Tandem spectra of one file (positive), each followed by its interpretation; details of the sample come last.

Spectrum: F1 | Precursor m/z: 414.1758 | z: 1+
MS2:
287.129   367 [C17H19O4+]
315.124   396 [C18H19O5+ (loss of CH9NO4)]
315.160   361
333.134   652 [C18H21O6+ (loss of CH7NO3)]
351.145   494 [C18H23O7+ (loss of CH5NO2)]
361.129   602 [C19H21O7+ (loss of 2 H2O + NH3)]
361.166   583
379.140   1000 [C19H23O8+ (loss of H2O + NH3)]
379.178   510
397.151   514
Call: Likely formula C19H24O9 ([M+NH4]+, ion C19H28NO9+). Confidence 0.97. Elutes at 5.0 min.

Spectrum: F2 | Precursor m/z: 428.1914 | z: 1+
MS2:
301.144   329 [C18H21O4+]
329.139   489 [C19H21O5+ (loss of CH9NO4)]
333.134   289 [C18H21O6+ (loss of C2H9NO3)]
347.150   635 [C19H23O6+ (loss of CH7NO3)]
357.133   312 [C20H21O6+ (loss of H9NO3)]
365.161   379 [C19H25O7+ (loss of CH5NO2)]
375.144   736 [C20H23O7+ (loss of 2 H2O + NH3)]
393.116   282
393.155   1000 [C20H25O8+ (loss of H2O + NH3)]
411.169   459
Call: Likely formula C20H26O9 ([M+NH4]+, ion C20H30NO9+). Confidence 0.98. Elutes at 5.0 min.

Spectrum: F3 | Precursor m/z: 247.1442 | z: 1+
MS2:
124.087   69
159.117   41 [C12H15+ (loss of C2H4N2O2)]
174.092   141 [C11H12NO+ (loss of C3H7NO)]
174.128   115 [C12H16N+ (loss of C2H3NO2)]
188.107   36
200.094   38
202.123   1000 [C13H16NO+ (loss of CH3NO)]
212.107   89 [C14H14NO+ (loss of H2O + NH3)]
230.118   322 [C14H16NO2+ (loss of NH3)]
247.145   710 [C14H19N2O2+ precursor]
Call: Composition C14H19N2O2+; not identified further. Confidence 1.00. Elutes at 5.1 min.

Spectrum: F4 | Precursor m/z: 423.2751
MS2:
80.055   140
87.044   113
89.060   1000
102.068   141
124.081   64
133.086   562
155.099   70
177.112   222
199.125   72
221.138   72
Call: No confident match or formula. Elutes at 5.2 min.

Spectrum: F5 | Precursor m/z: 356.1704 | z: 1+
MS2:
229.123   253 [C15H17O2+]
247.133   210 [C15H19O3+]
257.118   282 [C16H17O3+ (loss of CH9NO4)]
275.128   557 [C16H19O4+ (loss of CH7NO3)]
293.139   557 [C16H21O5+ (loss of CH5NO2)]
303.123   485 [C17H19O5+ (loss of 2 H2O + NH3)]
303.159   362
321.134   1000 [C17H21O6+ (loss of H2O + NH3)]
321.170   359
339.144   755 [C17H23O7+ (loss of NH3)]
Call: Composition C17H26NO7+; not identified further. Confidence 1.00. Elutes at 5.2 min.

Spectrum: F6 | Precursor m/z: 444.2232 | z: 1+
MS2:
117.055   1000 [C5H9O3+]
317.139   310 [C18H21O5+]
345.133   416 [C19H21O6+ (loss of C2H13NO3)]
349.128   351 [C18H21O7+ (loss of C3H13NO2)]
363.144   589 [C19H23O7+ (loss of C2H11NO2)]
381.154   377 [C19H25O8+ (loss of C2H9NO)]
391.138   631
391.177   447 [C21H27O7+ (loss of 2 H2O + NH3)]
409.149   846
427.158   313
Call: Likely formula C21H30O9 ([M+NH4]+, ion C21H34NO9+). Confidence 0.90. Elutes at 5.3 min.

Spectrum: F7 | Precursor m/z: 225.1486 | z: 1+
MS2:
85.029   1000 [C4H5O2+]
99.044   182 [C5H7O2+]
107.086   138 [C8H11+]
121.101   112 [C9H13+]
123.081   97 [C8H11O+]
123.117   658 [C9H15+]
151.075   99 [C9H11O2+ (loss of C4H10O)]
167.107   129 [C10H15O2+ (loss of C3H6O)]
207.138   953 [C13H19O2+ (loss of H2O)]
225.148   287 [C13H21O3+ precursor]
Call: Likely formula C13H20O3 ([M+H]+, ion C13H21O3+). Confidence 0.96. Elutes at 5.3 min.

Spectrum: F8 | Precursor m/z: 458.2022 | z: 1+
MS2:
313.144   340 [C19H21O4+]
331.154   367 [C19H23O5+]
345.134   385 [C19H21O6+]
359.149   643 [C20H23O6+ (loss of CH9NO4)]
363.144   396 [C19H23O7+ (loss of C2H9NO3)]
377.160   755 [C20H25O7+ (loss of CH7NO3)]
387.144   433 [C21H23O7+ (loss of H9NO3)]
395.174   369
405.155   1000 [C21H25O8+ (loss of 2 H2O + NH3)]
423.167   981
Call: Likely formula C21H28O10 ([M+NH4]+, ion C21H32NO10+). Confidence 0.98. Elutes at 5.3 min.

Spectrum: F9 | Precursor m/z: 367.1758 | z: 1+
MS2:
229.123   706 [C15H17O2+]
243.138   764 [C16H19O2+]
285.149   727 [C18H21O3+ (loss of CH6O4)]
303.124   649 [C17H19O5+ (loss of C2H8O2)]
303.160   769 [C18H23O4+ (loss of CH2O2 + H2O)]
331.155   835 [C19H23O5+ (loss of 2 H2O)]
349.128   640
349.166   1000 [C19H25O6+ (loss of H2O)]
350.165   623
367.177   653 [C19H27O7+ precursor]
Call: Likely formula C19H26O7 ([M+H]+, ion C19H27O7+). Confidence 0.96. Elutes at 5.4 min.

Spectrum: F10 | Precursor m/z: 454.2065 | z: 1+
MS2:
313.144   311 [C19H21O4+]
327.160   314 [C20H23O4+]
355.154   495 [C21H23O5+ (loss of CH9NO4)]
373.127   304
373.166   630 [C21H25O6+ (loss of CH7NO3)]
383.149   327 [C22H23O6+ (loss of H9NO3)]
391.177   320
401.160   773 [C22H25O7+ (loss of 2 H2O + NH3)]
419.171   1000 [C22H27O8+ (loss of H2O + NH3)]
437.190   460
Call: Likely formula C22H28O9 ([M+NH4]+, ion C22H32NO9+). Likely class: Prenol lipids. Confidence 0.96. Elutes at 5.4 min.

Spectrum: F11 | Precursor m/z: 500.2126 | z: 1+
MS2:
109.065   492 [C7H9O+]
359.151   453
387.141   464
401.157   818
405.156   418 [C21H25O8+ (loss of C2H9NO3)]
419.172   819
429.153   435
429.204   483
447.159   876
465.176   1000 [C23H29O10+ (loss of H2O + NH3)]
Call: Composition C23H34NO11+; not identified further. Confidence 1.00. Elutes at 5.4 min.

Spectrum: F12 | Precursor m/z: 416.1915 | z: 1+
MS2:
289.144   335 [C17H21O4+]
303.123   395 [C17H19O5+]
317.139   583 [C18H21O5+ (loss of CH9NO4)]
321.133   397 [C17H21O6+ (loss of C2H9NO3)]
335.149   707 [C18H23O6+ (loss of CH7NO3)]
345.133   396 [C19H21O6+ (loss of H9NO3)]
353.160   454 [C18H25O7+ (loss of CH5NO2)]
363.144   880 [C19H23O7+ (loss of 2 H2O + NH3)]
381.155   1000 [C19H25O8+ (loss of H2O + NH3)]
399.167   337
Call: Likely formula C19H26O9 ([M+NH4]+, ion C19H30NO9+). Confidence 0.92. Elutes at 5.4 min.

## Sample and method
Source given for the study: environmental samples
Instrument: Q Exactive
Study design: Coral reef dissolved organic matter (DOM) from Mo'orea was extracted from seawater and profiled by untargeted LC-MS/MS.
Material: seawater DOM (PPL extract)
Method: Q Exactive LC-MS/MS, PPL extract
Setting: coral reef, Mo'orea
Study: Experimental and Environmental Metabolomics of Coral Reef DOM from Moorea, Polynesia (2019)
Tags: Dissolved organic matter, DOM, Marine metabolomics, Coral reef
